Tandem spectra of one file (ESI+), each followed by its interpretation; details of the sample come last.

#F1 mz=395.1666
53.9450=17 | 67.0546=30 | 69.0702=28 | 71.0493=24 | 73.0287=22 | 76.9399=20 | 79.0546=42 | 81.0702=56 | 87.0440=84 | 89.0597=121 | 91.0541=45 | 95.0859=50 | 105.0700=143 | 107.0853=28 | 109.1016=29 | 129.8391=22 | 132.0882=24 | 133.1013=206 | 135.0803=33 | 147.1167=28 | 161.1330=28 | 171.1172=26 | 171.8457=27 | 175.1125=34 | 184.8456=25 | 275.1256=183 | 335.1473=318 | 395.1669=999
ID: Likely formula C18H28O8 ([M+Na]+, ion C18H28NaO8+). Likely class: Carboxylic acids and derivatives. Confidence 0.93. Retention 297 s.
Chance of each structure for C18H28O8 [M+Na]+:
[2,4,5-tris(acetyloxymethyl)cyclohexyl]methyl acetate, CC(=O)OCC1CC(COC(C)=O)C(COC(C)=O)CC1COC(C)=O, p=18%
CC(=O)OC(C)CC(CC(CC1CCCC(=O)O1)OC(C)=O)OC(C)=O (in silico), p=3%
none of these, p=79%

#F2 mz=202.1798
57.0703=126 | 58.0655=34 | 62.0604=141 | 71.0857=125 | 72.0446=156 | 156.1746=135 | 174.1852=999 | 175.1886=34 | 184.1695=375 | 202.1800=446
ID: Likely formula C11H23NO2 ([M+H]+, ion C11H24NO2+). Confidence 0.99. Retention 276 s.
Chance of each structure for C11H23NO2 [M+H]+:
CCCCCCCCN(C=O)CCO (in silico), p=19%
none of these, p=81%

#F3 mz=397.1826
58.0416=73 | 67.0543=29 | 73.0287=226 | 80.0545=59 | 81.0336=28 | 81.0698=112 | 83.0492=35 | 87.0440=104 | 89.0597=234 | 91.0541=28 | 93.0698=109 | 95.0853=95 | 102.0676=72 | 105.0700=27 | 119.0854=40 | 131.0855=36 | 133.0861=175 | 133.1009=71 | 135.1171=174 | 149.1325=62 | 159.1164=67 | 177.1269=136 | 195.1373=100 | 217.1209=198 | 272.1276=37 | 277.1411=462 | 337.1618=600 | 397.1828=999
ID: Peaks explained: 337.1618 C16H26NaO6+, 277.1411 C14H22NaO4+. Likely formula C18H30O8 ([M+Na]+, ion C18H30NaO8+). Confidence 0.99. Retention 283 s.

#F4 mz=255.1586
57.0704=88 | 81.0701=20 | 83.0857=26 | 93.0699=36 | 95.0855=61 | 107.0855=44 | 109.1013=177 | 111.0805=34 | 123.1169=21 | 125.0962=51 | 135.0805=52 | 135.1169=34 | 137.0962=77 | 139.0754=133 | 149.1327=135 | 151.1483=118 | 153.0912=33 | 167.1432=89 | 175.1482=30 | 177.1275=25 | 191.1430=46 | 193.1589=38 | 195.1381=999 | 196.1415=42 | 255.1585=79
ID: Peaks explained: 195.1381 C12H19O2+, 149.1327 C11H17+, 109.1013 C8H13+. The ion is C14H23O4+. Confidence 0.99. Retention 287 s.

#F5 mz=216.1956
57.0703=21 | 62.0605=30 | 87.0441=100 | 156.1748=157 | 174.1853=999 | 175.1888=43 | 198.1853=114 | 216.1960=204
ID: The ion is C12H26NO2+. Likely class: Carboxylic acids and derivatives. Confidence 1.00. Retention 284 s.

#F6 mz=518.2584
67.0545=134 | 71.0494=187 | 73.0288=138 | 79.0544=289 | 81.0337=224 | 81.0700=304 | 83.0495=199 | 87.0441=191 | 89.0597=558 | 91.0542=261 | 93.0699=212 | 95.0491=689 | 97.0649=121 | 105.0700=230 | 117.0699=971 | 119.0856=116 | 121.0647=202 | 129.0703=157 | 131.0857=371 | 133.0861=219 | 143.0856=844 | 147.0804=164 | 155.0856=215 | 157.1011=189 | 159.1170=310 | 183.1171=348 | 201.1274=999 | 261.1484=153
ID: Likely formula C24H36O11 ([M+NH4]+, ion C24H40NO11+). Confidence 0.94. Retention 284 s.

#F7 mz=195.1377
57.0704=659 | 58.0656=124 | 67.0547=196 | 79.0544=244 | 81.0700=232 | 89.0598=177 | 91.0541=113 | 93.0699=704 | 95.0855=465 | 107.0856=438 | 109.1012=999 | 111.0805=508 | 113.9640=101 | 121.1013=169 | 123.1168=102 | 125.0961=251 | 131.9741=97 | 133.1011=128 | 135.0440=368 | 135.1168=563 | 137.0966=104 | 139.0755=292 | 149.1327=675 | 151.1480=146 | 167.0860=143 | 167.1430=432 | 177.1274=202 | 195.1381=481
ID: Assigned ions: 149.1327 C11H17+, 109.1012 C8H13+, 93.0699 C7H9+. The ion is C12H19O2+. Confidence 1.00. Retention 288 s.

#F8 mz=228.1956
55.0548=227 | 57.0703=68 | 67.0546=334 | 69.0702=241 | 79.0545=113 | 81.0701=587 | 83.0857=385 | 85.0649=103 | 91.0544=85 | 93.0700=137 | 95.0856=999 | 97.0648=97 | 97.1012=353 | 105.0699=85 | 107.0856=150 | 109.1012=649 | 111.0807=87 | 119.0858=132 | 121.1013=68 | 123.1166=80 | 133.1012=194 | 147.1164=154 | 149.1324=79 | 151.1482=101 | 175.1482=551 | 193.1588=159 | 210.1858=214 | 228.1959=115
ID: The ion is C13H26NO2+. Confidence 1.00. Retention 280 s.

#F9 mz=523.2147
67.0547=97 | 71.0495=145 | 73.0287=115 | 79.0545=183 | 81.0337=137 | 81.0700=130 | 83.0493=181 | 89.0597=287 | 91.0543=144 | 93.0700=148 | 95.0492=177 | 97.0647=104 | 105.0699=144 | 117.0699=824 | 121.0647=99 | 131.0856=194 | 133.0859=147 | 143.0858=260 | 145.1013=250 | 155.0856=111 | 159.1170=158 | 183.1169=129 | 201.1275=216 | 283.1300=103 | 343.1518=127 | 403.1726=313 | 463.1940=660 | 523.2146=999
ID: Likely formula C24H36O11 ([M+Na]+, ion C24H36NaO11+). Confidence 0.95. Retention 283 s.

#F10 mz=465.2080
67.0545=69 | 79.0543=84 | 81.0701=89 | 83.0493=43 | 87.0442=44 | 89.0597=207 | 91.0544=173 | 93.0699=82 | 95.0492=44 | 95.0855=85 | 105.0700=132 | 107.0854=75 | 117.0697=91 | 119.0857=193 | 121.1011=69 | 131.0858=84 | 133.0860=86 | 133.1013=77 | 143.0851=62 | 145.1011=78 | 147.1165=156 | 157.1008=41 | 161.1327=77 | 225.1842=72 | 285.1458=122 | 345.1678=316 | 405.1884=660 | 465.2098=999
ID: Likely formula C22H34O9 ([M+Na]+, ion C22H34NaO9+). Confidence 0.95. Retention 297 s.

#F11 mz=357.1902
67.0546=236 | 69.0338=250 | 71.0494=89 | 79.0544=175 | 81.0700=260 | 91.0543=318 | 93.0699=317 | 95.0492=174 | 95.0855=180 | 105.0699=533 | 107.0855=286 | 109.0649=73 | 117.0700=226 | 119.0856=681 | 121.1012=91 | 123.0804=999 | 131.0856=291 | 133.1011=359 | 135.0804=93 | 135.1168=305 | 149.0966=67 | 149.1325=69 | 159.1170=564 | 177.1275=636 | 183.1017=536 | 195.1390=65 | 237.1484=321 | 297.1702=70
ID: The ion is C18H29O7+. Confidence 1.00. Retention 274 s.

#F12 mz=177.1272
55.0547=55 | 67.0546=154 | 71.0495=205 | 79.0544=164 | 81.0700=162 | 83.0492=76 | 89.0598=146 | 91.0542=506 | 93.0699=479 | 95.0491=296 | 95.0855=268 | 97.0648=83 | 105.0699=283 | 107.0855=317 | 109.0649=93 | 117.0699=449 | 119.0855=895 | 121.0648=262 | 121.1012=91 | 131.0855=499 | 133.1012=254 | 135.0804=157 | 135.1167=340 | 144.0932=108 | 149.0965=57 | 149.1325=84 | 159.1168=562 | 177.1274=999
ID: The ion is C12H17O+. Confidence 1.00. Retention 289 s.

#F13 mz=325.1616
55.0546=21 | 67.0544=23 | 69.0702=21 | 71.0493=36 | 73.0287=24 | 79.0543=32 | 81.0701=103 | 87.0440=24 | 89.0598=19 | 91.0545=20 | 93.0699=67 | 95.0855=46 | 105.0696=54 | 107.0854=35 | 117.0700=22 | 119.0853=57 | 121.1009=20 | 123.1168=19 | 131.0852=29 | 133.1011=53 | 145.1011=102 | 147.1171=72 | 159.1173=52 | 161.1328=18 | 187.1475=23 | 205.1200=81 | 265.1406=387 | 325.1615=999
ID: Likely formula C15H26O6 ([M+Na]+, ion C15H26NaO6+). Confidence 0.98. Retention 285 s.

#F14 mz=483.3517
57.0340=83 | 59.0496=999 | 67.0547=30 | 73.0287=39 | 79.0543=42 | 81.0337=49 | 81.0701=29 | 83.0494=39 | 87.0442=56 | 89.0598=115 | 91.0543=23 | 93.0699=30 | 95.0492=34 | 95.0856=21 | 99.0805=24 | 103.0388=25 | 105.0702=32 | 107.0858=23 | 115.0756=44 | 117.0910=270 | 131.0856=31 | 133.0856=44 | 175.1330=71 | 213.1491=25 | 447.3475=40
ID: C24H50O9, [M+H]+: PPG (8) or an isomer (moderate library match). CC(O)COC(C)COC(C)COC(C)COC(C)COC(C)COC(C)COC(C)CO. Belongs to Organooxygen compounds. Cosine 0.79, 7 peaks. Retention 275 s.

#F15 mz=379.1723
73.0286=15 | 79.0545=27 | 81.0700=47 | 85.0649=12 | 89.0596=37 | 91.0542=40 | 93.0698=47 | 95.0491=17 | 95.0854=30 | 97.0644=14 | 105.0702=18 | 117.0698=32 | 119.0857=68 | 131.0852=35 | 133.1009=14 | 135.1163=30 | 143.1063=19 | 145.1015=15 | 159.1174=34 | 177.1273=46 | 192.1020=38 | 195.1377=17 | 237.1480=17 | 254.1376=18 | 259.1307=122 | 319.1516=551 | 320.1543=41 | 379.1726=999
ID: Likely formula C18H28O7 ([M+Na]+, ion C18H28NaO7+). Confidence 0.96. Retention 281 s.

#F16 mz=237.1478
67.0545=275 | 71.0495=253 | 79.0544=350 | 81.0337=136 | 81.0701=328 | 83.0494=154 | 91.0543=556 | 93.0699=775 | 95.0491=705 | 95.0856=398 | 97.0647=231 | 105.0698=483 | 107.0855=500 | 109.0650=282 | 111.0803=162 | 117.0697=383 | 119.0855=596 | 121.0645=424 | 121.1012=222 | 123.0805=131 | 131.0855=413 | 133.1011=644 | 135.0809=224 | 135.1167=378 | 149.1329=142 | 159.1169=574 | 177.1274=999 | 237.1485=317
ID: The ion is C14H21O3+. Confidence 1.00. Retention 289 s.

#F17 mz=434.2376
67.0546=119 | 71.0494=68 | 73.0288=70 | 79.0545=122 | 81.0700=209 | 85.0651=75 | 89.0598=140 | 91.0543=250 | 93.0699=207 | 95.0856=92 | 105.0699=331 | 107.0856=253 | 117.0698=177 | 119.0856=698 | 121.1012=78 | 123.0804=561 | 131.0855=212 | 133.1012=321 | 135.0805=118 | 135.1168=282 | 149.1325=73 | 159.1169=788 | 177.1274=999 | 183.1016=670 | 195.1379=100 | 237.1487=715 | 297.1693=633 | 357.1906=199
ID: Likely formula C20H32O9 ([M+NH4]+, ion C20H36NO9+). Likely class: Carboxylic acids and derivatives. Confidence 1.00. Retention 274 s.

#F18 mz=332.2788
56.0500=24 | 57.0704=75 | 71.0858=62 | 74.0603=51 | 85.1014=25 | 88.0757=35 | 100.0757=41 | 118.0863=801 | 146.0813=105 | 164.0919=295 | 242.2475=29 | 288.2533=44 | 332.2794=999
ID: Assigned ions: 164.0919 C6H14NO4+, 146.0813 C6H12NO3+, 118.0863 C5H12NO2+, 74.0603 C3H8NO+, 71.0858 C5H11+, 57.0704 C4H9+. The ion is C18H38NO4+. Confidence 0.99. Retention 296 s.

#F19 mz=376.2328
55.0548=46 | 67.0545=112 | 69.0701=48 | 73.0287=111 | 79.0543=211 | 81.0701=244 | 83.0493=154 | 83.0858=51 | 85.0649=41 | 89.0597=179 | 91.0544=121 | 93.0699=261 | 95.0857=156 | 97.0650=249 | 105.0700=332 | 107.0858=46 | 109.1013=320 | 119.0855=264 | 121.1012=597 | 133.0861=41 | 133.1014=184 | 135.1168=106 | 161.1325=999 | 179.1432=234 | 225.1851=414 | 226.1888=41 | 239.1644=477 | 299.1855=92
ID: Fragment formulas: 161.1325 C12H17+, 121.1012 C9H13+. Likely formula C18H30O7 ([M+NH4]+, ion C18H34NO7+). Confidence 0.96. Retention 290 s.

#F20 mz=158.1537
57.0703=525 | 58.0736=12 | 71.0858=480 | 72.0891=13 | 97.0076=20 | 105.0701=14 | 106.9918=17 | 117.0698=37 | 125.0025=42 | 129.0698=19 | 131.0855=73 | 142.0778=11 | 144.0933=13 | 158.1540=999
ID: The ion is C9H20NO+. Confidence 0.99. Retention 289 s.

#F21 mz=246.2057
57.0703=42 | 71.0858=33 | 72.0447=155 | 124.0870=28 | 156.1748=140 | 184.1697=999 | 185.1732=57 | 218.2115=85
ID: Fragments: 218.2115 C12H28NO2+, 184.1697 C11H22NO+, 156.1748 C10H22N+, 72.0447 C3H6NO+, 57.0703 C4H9+. Likely formula C13H27NO3 ([M+H]+, ion C13H28NO3+). Confidence 0.99. Retention 285 s.
Chance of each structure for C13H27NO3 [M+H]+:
CCCCCCCCN(C=O)CCOCCO (in silico), p=14%
N-[2-(2-hydroxyethoxy)ethyl]nonanamide, CCCCCCCCC(=O)NCCOCCO, p=8%
none of these, p=78%

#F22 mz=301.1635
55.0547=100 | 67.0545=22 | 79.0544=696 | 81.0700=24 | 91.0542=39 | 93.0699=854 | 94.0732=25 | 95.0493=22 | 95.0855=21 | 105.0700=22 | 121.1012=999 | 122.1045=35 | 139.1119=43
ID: Fragments: 121.1012 C9H13+, 93.0699 C7H9+, 79.0544 C6H7+. Likely formula C15H24O6 ([M+H]+, ion C15H25O6+). Confidence 0.90. Retention 295 s.

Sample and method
Species: Homo sapiens
MS platform: Q Exactive
Material: feces
Extract: 90% methanol
Swab type: S1
Method: C18 RP-UHPLC Q Exactive positive
Data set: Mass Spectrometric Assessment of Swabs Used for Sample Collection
Keywords: Swab, metabolomics, GNPS, feces
